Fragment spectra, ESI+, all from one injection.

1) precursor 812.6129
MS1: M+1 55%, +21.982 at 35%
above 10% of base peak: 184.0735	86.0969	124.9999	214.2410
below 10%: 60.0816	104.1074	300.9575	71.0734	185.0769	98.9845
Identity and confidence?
phosphatidylcholine; PC 38:3; C46H86NO8P; [M+H]+. RT 11.4 min. Energy setting: 40.
Fragment ions: 184.0735 C5H15NO4P+ | 124.9999 C2H6O4P+ | 104.1074 C5H14NO+ | 86.0969 C5H12N+ | 60.0816 C3H10N+

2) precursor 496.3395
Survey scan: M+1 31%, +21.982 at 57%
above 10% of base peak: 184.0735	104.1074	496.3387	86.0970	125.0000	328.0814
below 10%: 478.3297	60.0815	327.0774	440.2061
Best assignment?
Fragments are those of a lysophosphatidylcholine. Mass fits LPC 16:0, C24H50NO7P, as [M+H]+. RT 11.2 min. Energy setting: 40.
Fragment ions: 496.3387 precursor | 478.3297 C24H49NO6P+ (loss of H2O) | 184.0735 C5H15NO4P+ | 125.0000 C2H6O4P+ | 104.1074 C5H14NO+ | 86.0970 C5H12N+ | 60.0815 C3H10N+

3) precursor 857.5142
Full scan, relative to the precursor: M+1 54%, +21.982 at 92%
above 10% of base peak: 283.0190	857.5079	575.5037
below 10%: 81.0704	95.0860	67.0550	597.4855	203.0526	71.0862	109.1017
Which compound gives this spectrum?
C43H79NaO13P+; most likely C43H79O13P as [M+Na]+. No structure assigned. Likely class: Glycerophospholipids. Confidence 0.98. RT 11.1 min. Energy setting: 40.
Fragment ions: 857.5079 precursor | 283.0190 C6H13NaO9P+ | 203.0526 C6H12NaO6+ | 95.0860 C7H11+ | 81.0704 C6H9+ | 67.0550 C5H7+

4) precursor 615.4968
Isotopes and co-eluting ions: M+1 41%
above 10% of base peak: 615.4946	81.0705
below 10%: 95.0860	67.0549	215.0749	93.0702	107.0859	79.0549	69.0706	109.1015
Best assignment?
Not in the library, but it fragments like DG 36:6 offset by +2.0157 = +H2. That gives C39H66O5 ([M+H]+). Probably two more hydrogens (a reduced form); the site is not known. The link is tentative. RT 11.1 min. Energy setting: 40.
Fragment ions: 615.4946 precursor | 109.1015 C8H13+ | 107.0859 C8H11+ | 95.0860 C7H11+ | 93.0702 C7H9+ | 81.0705 C6H9+ | 79.0549 C6H7+ | 69.0706 C5H9+ | 67.0549 C5H7+

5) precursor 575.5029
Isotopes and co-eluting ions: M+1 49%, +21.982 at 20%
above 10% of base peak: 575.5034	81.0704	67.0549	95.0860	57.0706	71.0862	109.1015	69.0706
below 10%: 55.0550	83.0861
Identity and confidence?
The ion is C37H67O4+. Likely class: Glycerolipids. Confidence 1.00. RT 11.4 min. Energy setting: 40.
Fragment ions: 575.5034 precursor | 109.1015 C8H13+ | 95.0860 C7H11+ | 83.0861 C6H11+ | 81.0704 C6H9+ | 71.0862 C5H11+ | 69.0706 C5H9+ | 67.0549 C5H7+ | 57.0706 C4H9+ | 55.0550 C4H7+

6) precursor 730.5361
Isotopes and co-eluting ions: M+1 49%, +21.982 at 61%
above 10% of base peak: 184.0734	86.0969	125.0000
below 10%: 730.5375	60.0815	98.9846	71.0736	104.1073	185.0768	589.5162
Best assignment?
Level 3: PC 32:2 | C40H76NO8P | [M+H]+. Only the total of carbons and double bonds is known. RT 11.3 min. Energy setting: 40.
Fragment ions: 730.5375 precursor | 184.0734 C5H15NO4P+ | 125.0000 C2H6O4P+ | 86.0969 C5H12N+

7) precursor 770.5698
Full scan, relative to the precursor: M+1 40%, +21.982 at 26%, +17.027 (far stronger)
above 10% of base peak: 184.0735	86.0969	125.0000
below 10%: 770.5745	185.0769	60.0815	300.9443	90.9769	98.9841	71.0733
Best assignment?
The ion is C43H81NO8P+. Likely class: Glycerophospholipids. Confidence 1.00. RT 11.0 min. Energy setting: 40.
Fragment ions: 770.5745 precursor | 184.0735 C5H15NO4P+ | 125.0000 C2H6O4P+ | 86.0969 C5H12N+

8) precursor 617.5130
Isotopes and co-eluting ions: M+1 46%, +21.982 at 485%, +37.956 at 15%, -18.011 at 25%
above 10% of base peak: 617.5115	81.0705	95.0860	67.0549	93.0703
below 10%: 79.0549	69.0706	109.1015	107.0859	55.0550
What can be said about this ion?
Level 3: related to DG 36:6, with +H4 (+4.0313 Da). So [M+H]+ of C39H68O5. Likely change: four more hydrogens. The formula is firmer than the structure. RT 11.4 min. Energy setting: 40.
Fragment ions: 617.5115 precursor | 109.1015 C8H13+ | 107.0859 C8H11+ | 95.0860 C7H11+ | 93.0703 C7H9+ | 81.0705 C6H9+ | 79.0549 C6H7+ | 69.0706 C5H9+ | 67.0549 C5H7+ | 55.0550 C4H7+

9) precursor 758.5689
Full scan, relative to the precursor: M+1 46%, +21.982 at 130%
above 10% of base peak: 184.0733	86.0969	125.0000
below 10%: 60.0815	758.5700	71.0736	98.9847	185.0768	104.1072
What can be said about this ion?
Level 3: PC 34:2 | C42H80NO8P | [M+H]+. Sum composition; the individual chains are not resolved. RT 11.1 min. Energy setting: 40.
Fragment ions: 758.5700 precursor | 184.0733 C5H15NO4P+ | 125.0000 C2H6O4P+ | 86.0969 C5H12N+

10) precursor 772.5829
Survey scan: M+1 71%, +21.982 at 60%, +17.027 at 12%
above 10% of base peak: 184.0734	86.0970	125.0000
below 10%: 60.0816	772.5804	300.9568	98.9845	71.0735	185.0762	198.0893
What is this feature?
The ion is C43H83NO8P+. Likely class: Glycerophospholipids. Confidence 0.99. RT 11.3 min. Energy setting: 40.
Fragment ions: 772.5804 precursor | 184.0734 C5H15NO4P+ | 125.0000 C2H6O4P+ | 86.0970 C5H12N+

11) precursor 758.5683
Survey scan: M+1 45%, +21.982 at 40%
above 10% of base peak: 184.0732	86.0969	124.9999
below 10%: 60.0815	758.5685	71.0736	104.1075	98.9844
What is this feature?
Lipid: PC 34:2 (C42H80NO8P, [M+H]+). RT 11.3 min. Energy setting: 40.
Fragment ions: 758.5685 precursor | 184.0732 C5H15NO4P+ | 124.9999 C2H6O4P+ | 86.0969 C5H12N+

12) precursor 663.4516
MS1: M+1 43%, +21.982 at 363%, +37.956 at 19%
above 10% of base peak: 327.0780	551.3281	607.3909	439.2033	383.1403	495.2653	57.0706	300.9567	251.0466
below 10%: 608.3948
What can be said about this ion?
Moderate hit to Tris(2,4-di-tert-butylphenyl)phosphate, CC(C)(C)c1ccc(OP(=O)(Oc2ccc(C(C)(C)C)cc2C(C)(C)C)Oc2ccc(C(C)(C)C)cc2C(C)(C)C)c(C(C)(C)C)c1; C42H63O4P as [M+H]+. The formula is firmer than the structure. (Organic acids and derivatives > Organic phosphoric acids and derivatives). RT 11.4 min. Energy setting: 40.
Fragment ions: 607.3909 C38H56O4P+ (loss of C4H8) | 551.3281 C34H48O4P+ (loss of C8H16) | 495.2653 C30H40O4P+ (loss of C12H24) | 439.2033 C26H32O4P+ | 383.1403 C22H24O4P+ | 327.0780 C18H16O4P+

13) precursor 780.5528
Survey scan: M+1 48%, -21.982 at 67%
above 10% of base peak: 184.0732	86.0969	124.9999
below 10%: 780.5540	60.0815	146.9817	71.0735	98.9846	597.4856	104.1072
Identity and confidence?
C44H79NO8P+; most likely C44H78NO8P as [M+H]+. No structure assigned. Likely class: Glycerophospholipids. Confidence 0.98. RT 11.1 min. Energy setting: 40.
Fragment ions: 780.5540 precursor | 184.0732 C5H15NO4P+ | 124.9999 C2H6O4P+ | 86.0969 C5H12N+

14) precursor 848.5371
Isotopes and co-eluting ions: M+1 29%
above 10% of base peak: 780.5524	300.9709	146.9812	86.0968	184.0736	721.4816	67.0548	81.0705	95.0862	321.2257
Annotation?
The ion is C45H80NNaO10P+. Another ion of the same compound would help confirm this. Confidence 0.91. RT 11.2 min. Energy setting: 40.
Fragment ions: 146.9812 C2H5NaO4P+ | 95.0862 C7H11+ | 86.0968 C5H12N+ | 81.0705 C6H9+ | 67.0548 C5H7+

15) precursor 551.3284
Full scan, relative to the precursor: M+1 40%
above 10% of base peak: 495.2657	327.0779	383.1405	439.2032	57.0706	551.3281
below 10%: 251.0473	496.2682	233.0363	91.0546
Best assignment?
The ion is C34H48O4P+. Likely class: Organic phosphoric acids and derivatives. Confidence 0.99. RT 11.1 min. Energy setting: 40.
Fragment ions: 551.3281 precursor | 495.2657 C30H40O4P+ (loss of C4H8) | 439.2032 C26H32O4P+ (loss of C8H16) | 383.1405 C22H24O4P+ (loss of C12H24) | 327.0779 C18H16O4P+ | 251.0473 C12H12O4P+ | 233.0363 C12H10O3P+ | 91.0546 C7H7+ | 57.0706 C4H9+

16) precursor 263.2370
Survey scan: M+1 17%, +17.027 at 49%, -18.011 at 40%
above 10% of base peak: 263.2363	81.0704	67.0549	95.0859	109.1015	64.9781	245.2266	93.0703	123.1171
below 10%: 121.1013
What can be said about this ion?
The ion is C18H31O+. Likely class: Fatty Acyls. Confidence 1.00. RT 11.0 min. Energy setting: 40.
Fragment ions: 263.2363 precursor | 245.2266 C18H29+ (loss of H2O) | 123.1171 C9H15+ (loss of C9H16O) | 121.1013 C9H13+ (loss of C9H18O) | 109.1015 C8H13+ (loss of C10H18O) | 95.0859 C7H11+ (loss of C11H20O) | 93.0703 C7H9+ (loss of C11H22O) | 81.0704 C6H9+ (loss of C12H22O) | 67.0549 C5H7+ (loss of C13H24O)

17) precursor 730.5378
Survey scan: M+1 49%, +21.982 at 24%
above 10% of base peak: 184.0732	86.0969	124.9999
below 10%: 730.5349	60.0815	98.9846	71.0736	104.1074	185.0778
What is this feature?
[M+H]+ of PC 32:2, C40H76NO8P (rule-based lipid annotation). RT 11.0 min. Energy setting: 40.
Fragment ions: 730.5349 precursor | 184.0732 C5H15NO4P+ | 124.9999 C2H6O4P+ | 86.0969 C5H12N+

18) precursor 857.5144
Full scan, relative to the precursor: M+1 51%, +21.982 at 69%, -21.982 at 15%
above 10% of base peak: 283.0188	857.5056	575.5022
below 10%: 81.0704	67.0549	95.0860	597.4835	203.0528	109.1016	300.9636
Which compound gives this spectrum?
C43H79NaO13P+; most likely C43H79O13P as [M+Na]+. No structure assigned. Likely class: Glycerophospholipids. Confidence 0.98. RT 11.2 min. Energy setting: 40.
Fragment ions: 575.5022 C35H68NaO4+ | 283.0188 C6H13NaO9P+ | 203.0528 C6H12NaO6+ | 95.0860 C7H11+ | 81.0704 C6H9+ | 67.0549 C5H7+

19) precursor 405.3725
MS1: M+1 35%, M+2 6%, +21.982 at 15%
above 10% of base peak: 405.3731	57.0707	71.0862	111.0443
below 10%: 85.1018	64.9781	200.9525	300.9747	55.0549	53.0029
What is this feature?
The ion is C27H49O2+. Likely class: Phenols. Confidence 0.98. RT 11.0 min. Energy setting: 40.
Fragment ions: 405.3731 precursor | 111.0443 C6H7O2+ | 85.1018 C6H13+ | 71.0862 C5H11+ | 57.0707 C4H9+

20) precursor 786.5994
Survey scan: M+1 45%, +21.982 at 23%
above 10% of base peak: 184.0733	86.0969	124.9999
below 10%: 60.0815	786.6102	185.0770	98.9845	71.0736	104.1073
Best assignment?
Fragments are those of a phosphatidylcholine. Mass fits PC 36:2, C44H84NO8P, as [M+H]+. Sum composition; the individual chains are not resolved. RT 11.3 min. Energy setting: 40.
Fragment ions: 786.6102 precursor | 184.0733 C5H15NO4P+ | 124.9999 C2H6O4P+ | 86.0969 C5H12N+

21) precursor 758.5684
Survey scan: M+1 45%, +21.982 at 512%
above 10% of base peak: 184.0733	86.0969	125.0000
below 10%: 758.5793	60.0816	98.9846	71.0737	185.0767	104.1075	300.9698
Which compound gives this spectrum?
PC 34:2, C42H80NO8P, [M+H]+; phosphatidylcholine by its class-specific fragments. RT 11.0 min. Energy setting: 40.
Fragment ions: 758.5793 precursor | 184.0733 C5H15NO4P+ | 125.0000 C2H6O4P+ | 86.0969 C5H12N+

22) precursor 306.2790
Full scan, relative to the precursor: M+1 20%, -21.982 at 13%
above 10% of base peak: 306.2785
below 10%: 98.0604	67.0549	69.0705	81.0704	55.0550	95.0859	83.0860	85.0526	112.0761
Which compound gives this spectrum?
The ion is C20H36NO+. Confidence 0.99. RT 11.1 min. Energy setting: 40.
Fragment ions: 306.2785 precursor | 112.0761 C6H10NO+ (loss of C14H26) | 98.0604 C5H8NO+ | 95.0859 C7H11+ | 83.0860 C6H11+ | 81.0704 C6H9+ | 69.0705 C5H9+ | 67.0549 C5H7+ | 55.0550 C4H7+

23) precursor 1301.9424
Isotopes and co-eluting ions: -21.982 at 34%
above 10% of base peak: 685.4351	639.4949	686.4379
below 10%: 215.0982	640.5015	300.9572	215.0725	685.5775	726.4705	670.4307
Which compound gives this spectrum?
Unassigned. RT 11.0 min. Energy setting: 40.

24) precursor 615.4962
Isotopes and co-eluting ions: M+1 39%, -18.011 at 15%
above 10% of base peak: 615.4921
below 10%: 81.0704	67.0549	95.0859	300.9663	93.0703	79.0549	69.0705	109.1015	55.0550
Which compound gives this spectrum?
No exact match. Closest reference: DG 36:6 ([M+H]+ 613.4827), shifted by +2.0157 (+H2). Ion C39H67O5+, neutral C39H66O5. Suggests two more hydrogens (a reduced form). The link is tentative. RT 11.3 min. Energy setting: 40.
Fragment ions: 109.1015 C8H13+ | 95.0859 C7H11+ | 93.0703 C7H9+ | 81.0704 C6H9+ | 79.0549 C6H7+ | 69.0705 C5H9+ | 67.0549 C5H7+ | 55.0550 C4H7+

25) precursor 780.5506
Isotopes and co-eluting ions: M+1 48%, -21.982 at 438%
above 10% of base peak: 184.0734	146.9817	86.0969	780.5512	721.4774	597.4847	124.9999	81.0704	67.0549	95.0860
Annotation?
The ion is C42H80NNaO8P+. Likely class: Glycerophospholipids. Another ion of the same compound would help confirm this. Confidence 0.98. RT 11.3 min. Energy setting: 40.
Fragment ions: 780.5512 precursor | 721.4774 C39H71NaO8P+ (loss of C3H9N) | 146.9817 C2H5NaO4P+ | 95.0860 C7H11+ | 86.0969 C5H12N+ | 81.0704 C6H9+ | 67.0549 C5H7+

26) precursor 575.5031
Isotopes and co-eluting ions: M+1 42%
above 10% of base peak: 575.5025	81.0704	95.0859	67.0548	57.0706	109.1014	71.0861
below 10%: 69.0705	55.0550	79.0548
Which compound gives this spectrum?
The ion is C37H67O4+. Confidence 1.00. RT 11.0 min. Energy setting: 40.
Fragment ions: 575.5025 precursor | 109.1014 C8H13+ | 95.0859 C7H11+ | 81.0704 C6H9+ | 79.0548 C6H7+ | 71.0861 C5H11+ | 69.0705 C5H9+ | 67.0548 C5H7+ | 57.0706 C4H9+ | 55.0550 C4H7+

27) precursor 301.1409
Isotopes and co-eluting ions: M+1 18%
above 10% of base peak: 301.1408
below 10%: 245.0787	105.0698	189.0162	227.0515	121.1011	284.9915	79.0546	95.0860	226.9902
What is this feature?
The ion is C16H22NaO4+. Confidence 0.99. RT 11.0 min. Energy setting: 40.
Fragment ions: 301.1408 precursor | 245.0787 C12H14NaO4+ (loss of C4H8) | 189.0162 C8H6NaO4+ (loss of C8H16) | 121.1011 C9H13+ (loss of C7H9NaO4) | 105.0698 C8H9+ (loss of C8H13NaO4) | 95.0860 C7H11+ | 79.0546 C6H7+
Candidates for C16H22O4 [M+Na]+, with the chance of each: Diisobutyl phthalate, CC(C)COC(=O)c1ccccc1C(=O)OCC(C)C, p=0.30 | Di-tert-butyl phthalate, CC(C)(C)OC(=O)c1ccccc1C(=O)OC(C)(C)C, p=0.05 | something else, p=0.65

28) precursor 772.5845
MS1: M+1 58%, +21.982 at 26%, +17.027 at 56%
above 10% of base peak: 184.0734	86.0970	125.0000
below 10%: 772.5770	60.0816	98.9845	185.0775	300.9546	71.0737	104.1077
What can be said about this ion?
The ion is C43H83NO8P+. Likely class: Glycerophospholipids. Confidence 0.99. RT 11.0 min. Energy setting: 40.
Fragment ions: 184.0734 C5H15NO4P+ | 125.0000 C2H6O4P+ | 86.0970 C5H12N+

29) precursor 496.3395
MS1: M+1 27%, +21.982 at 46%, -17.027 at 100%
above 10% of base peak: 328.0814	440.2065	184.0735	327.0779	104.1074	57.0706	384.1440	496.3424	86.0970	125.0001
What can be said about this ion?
Level 3: LPC 16:0 | C24H50NO7P | [M+H]+. The spectrum gives chain length, not branching or attachment site. RT 11.0 min. Energy setting: 40.
Fragment ions: 496.3424 precursor | 184.0735 C5H15NO4P+ | 125.0001 C2H6O4P+ | 104.1074 C5H14NO+ | 86.0970 C5H12N+ | 57.0706 C4H9+

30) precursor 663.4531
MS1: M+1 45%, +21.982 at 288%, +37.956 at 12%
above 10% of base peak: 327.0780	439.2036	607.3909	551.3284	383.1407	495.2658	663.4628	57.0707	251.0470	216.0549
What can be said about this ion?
Tentative: Tris(2,4-di-tert-butylphenyl)phosphate (C42H63O4P, [M+H]+), CC(C)(C)c1ccc(OP(=O)(Oc2ccc(C(C)(C)C)cc2C(C)(C)C)Oc2ccc(C(C)(C)C)cc2C(C)(C)C)c(C(C)(C)C)c1, or a close isomer. Belongs to Organic acids and derivatives / Organic phosphoric acids and derivatives. RT 11.2 min. Energy setting: 40.
Fragment ions: 663.4628 precursor | 607.3909 C38H56O4P+ (loss of C4H8) | 551.3284 C34H48O4P+ (loss of C8H16) | 495.2658 C30H40O4P+ (loss of C12H24) | 439.2036 C26H32O4P+ | 383.1407 C22H24O4P+ | 327.0780 C18H16O4P+

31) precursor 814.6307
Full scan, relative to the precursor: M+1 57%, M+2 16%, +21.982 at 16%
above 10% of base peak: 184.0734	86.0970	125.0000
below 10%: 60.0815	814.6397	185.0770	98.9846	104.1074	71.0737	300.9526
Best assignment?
Fragments are those of a phosphatidylcholine. Mass fits PC 38:2, C46H88NO8P, as [M+H]+. RT 11.2 min. Energy setting: 40.
Fragment ions: 814.6397 precursor | 184.0734 C5H15NO4P+ | 125.0000 C2H6O4P+ | 86.0970 C5H12N+

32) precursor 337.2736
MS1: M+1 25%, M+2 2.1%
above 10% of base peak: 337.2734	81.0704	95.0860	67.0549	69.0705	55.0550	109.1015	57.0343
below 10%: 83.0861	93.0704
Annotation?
The ion is C21H37O3+. Possibly formed in the source. Confidence 1.00. RT 11.1 min. Energy setting: 40.
Fragment ions: 337.2734 precursor | 109.1015 C8H13+ | 95.0860 C7H11+ | 93.0704 C7H9+ | 83.0861 C6H11+ | 81.0704 C6H9+ | 69.0705 C5H9+ | 67.0549 C5H7+ | 57.0343 C3H5O+ | 55.0550 C4H7+

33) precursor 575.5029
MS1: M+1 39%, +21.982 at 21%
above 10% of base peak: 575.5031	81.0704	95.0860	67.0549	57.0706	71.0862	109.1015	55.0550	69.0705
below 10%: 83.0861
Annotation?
C37H67O4+; most likely C37H68O5 as [M+H-H2O]+. No structure assigned. Likely class: Glycerolipids. Confidence 0.95. RT 11.2 min. Energy setting: 40.
Fragment ions: 575.5031 precursor | 109.1015 C8H13+ | 95.0860 C7H11+ | 83.0861 C6H11+ | 81.0704 C6H9+ | 71.0862 C5H11+ | 69.0705 C5H9+ | 67.0549 C5H7+ | 57.0706 C4H9+ | 55.0550 C4H7+

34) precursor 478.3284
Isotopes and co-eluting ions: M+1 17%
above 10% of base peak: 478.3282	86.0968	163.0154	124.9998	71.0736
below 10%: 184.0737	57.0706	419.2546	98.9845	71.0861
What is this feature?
Lipid LPC 16:0 (C24H50NO7P, [M+H-H2O]+); chains and positions are not fixed. Confidence 0.93. RT 11.3 min. Energy setting: 40.
Fragment ions: 478.3282 precursor | 184.0737 C5H15NO4P+ | 163.0154 C5H8O4P+ | 124.9998 C2H6O4P+ | 98.9845 H4O4P+ | 86.0968 C5H12N+ | 71.0861 C5H11+ | 57.0706 C4H9+

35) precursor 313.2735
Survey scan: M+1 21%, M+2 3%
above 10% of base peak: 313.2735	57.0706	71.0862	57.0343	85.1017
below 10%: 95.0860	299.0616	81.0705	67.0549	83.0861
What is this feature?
The ion is C19H37O3+. Likely class: Glycerolipids. Possibly formed in the source. Confidence 1.00. RT 11.1 min. Energy setting: 40.
Fragment ions: 313.2735 precursor | 95.0860 C7H11+ | 85.1017 C6H13+ | 83.0861 C6H11+ | 81.0705 C6H9+ | 71.0862 C5H11+ | 67.0549 C5H7+ | 57.0706 C4H9+ | 57.0343 C3H5O+

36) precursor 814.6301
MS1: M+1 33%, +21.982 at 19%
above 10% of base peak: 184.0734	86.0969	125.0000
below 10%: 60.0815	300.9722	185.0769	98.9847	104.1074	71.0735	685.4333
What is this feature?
Level 3: PC 38:2 | C46H88NO8P | [M+H]+. RT 11.0 min. Energy setting: 40.
Fragment ions: 184.0734 C5H15NO4P+ | 125.0000 C2H6O4P+ | 86.0969 C5H12N+

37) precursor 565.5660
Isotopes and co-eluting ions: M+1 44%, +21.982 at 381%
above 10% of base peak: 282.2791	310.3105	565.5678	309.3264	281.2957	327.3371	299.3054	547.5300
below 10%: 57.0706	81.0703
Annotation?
C36H73N2O2+; most likely C36H72N2O2 as [M+H]+. No structure assigned. Confidence 0.97. RT 11.1 min. Energy setting: 40.
Fragment ions: 565.5678 precursor | 327.3371 C20H43N2O+ | 310.3105 C20H40NO+ | 309.3264 C20H41N2+ | 299.3054 C18H39N2O+ | 282.2791 C18H36NO+ | 281.2957 C18H37N2+ | 81.0703 C6H9+ | 57.0706 C4H9+
Candidates for C36H72N2O2 [M+H]+, with the chance of each: N-[2-(hexadecanoylamino)ethyl]octadecanamide, CCCCCCCCCCCCCCCCCC(=O)NCCNC(=O)CCCCCCCCCCCCCCC, p=0.54 | something else, p=0.46

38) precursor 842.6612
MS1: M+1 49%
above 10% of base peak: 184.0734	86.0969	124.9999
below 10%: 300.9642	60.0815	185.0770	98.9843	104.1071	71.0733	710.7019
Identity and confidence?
PC 40:2, C48H92NO8P, [M+H]+; phosphatidylcholine by its class-specific fragments. RT 11.2 min. Energy setting: 40.
Fragment ions: 184.0734 C5H15NO4P+ | 124.9999 C2H6O4P+ | 86.0969 C5H12N+ | 60.0815 C3H10N+

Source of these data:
Species: Triticum aestivum
Instrument: Thermo Q Exactive HF-X Orbitrap
Sample metadata: material: grain; method: positive polarity, C18; strain: Zhoumai 22; extract: 80% methanol; chromatography: Reversed phase; Thermo Hypersil GOLD C18 (100 x 2.1mm, 1.9um); cultivar: ZM22
Title: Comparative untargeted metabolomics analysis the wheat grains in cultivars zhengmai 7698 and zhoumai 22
